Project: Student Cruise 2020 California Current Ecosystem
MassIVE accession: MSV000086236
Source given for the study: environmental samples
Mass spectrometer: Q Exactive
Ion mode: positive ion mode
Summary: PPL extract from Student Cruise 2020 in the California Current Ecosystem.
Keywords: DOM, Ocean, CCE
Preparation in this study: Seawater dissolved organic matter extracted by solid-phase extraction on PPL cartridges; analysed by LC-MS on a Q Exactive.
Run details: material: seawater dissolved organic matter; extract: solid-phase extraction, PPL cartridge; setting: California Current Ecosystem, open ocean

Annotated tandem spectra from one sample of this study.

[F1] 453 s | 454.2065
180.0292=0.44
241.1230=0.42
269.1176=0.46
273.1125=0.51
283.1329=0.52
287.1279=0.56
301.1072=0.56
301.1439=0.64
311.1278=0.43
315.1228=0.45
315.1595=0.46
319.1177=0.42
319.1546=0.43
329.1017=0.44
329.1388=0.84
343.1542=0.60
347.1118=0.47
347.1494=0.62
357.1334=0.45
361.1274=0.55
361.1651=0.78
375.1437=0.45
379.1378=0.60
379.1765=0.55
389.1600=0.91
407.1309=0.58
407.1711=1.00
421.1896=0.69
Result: Composition C22H32NO9+; not identified further. This ion alone may not settle the call.

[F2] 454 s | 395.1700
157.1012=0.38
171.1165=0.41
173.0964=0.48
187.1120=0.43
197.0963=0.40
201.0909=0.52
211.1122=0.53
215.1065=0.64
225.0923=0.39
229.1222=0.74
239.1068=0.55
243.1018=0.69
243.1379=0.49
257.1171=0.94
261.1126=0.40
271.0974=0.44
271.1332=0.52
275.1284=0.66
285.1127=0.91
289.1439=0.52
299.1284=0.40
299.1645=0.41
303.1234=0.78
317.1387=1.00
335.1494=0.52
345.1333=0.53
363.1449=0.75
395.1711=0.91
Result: Main product ions: 363.1449 C19H23O7+, 317.1387 C18H21O5+, 303.1234 C17H19O5+, 285.1127 C17H17O4+, 257.1171 C16H17O3+, 229.1222 C15H17O2+. Ion C20H27O8+, likely [M+H]+ of C20H26O8; structure open.

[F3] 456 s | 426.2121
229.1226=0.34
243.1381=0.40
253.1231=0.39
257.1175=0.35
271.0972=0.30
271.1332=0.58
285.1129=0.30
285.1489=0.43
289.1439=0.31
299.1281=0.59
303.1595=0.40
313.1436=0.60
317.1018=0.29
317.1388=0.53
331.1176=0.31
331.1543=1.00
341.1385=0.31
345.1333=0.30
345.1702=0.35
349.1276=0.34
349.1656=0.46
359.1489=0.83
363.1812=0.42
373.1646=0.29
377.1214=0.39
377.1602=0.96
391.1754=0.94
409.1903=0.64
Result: Fragments: 391.1754 C21H27O7+, 377.1602 C20H25O7+, 331.1543 C19H23O5+. Ion C21H32NO8+, likely [M+NH4]+ of C21H28O8; structure open.

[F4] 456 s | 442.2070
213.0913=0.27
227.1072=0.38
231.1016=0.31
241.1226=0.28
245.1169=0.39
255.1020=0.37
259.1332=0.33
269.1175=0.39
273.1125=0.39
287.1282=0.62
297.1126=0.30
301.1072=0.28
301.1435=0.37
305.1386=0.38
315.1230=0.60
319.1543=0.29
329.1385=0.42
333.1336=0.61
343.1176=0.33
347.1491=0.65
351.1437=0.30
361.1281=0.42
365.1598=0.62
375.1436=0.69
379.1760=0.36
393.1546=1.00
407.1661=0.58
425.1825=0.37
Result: Fragment formulas: 393.1546 C20H25O8+, 347.1491 C19H23O6+. Ion C21H32NO9+, likely [M+NH4]+ of C21H28O9; structure open.

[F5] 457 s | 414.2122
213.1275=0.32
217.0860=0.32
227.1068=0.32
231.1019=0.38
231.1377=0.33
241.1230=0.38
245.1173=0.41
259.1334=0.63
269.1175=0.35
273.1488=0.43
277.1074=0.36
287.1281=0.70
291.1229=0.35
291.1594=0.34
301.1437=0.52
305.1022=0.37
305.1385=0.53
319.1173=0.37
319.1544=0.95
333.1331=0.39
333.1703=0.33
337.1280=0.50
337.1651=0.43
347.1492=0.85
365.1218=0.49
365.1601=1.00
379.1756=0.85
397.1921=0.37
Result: Peaks explained: 379.1756 C20H27O7+, 365.1601 C19H25O7+, 319.1544 C18H23O5+. Ion C20H32NO8+, likely [M+NH4]+ of C20H28O8; structure open.

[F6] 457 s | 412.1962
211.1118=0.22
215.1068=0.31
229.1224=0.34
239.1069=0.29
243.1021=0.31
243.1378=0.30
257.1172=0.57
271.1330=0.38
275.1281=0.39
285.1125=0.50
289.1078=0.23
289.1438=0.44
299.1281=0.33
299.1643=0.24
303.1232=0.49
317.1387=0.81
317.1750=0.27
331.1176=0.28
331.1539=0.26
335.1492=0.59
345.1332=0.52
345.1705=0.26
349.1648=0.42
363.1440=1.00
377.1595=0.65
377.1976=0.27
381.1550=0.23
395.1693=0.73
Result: Fragment formulas: 377.1595 C20H25O7+, 363.1440 C19H23O7+, 335.1492 C18H23O6+, 317.1387 C18H21O5+, 303.1232 C17H19O5+, 285.1125 C17H17O4+. Ion C20H30NO8+, likely [M+NH4]+ of C20H26O8; structure open.

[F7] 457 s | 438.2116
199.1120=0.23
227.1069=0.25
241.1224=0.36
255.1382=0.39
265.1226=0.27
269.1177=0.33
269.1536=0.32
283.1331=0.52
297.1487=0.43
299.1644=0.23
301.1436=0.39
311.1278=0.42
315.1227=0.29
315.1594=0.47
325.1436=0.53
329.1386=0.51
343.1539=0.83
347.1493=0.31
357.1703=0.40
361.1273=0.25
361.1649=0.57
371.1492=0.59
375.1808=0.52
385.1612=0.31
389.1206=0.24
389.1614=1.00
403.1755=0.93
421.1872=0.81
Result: Fragment formulas: 403.1755 C22H27O7+, 389.1614 C21H25O7+. Ion C22H32NO8+, likely [M+NH4]+ of C22H28O8; structure open.

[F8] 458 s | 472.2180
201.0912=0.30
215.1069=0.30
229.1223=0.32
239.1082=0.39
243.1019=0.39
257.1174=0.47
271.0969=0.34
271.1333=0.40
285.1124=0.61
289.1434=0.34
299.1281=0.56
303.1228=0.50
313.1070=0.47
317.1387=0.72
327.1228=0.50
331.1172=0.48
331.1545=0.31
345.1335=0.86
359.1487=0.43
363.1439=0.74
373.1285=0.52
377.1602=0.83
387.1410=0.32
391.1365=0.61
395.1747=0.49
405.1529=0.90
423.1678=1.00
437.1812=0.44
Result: Assigned ions: 423.1678 C21H27O9+, 377.1602 C20H25O7+, 345.1335 C19H21O6+. Ion C22H34NO10+, likely [M+NH4]+ of C22H30O10; structure open.
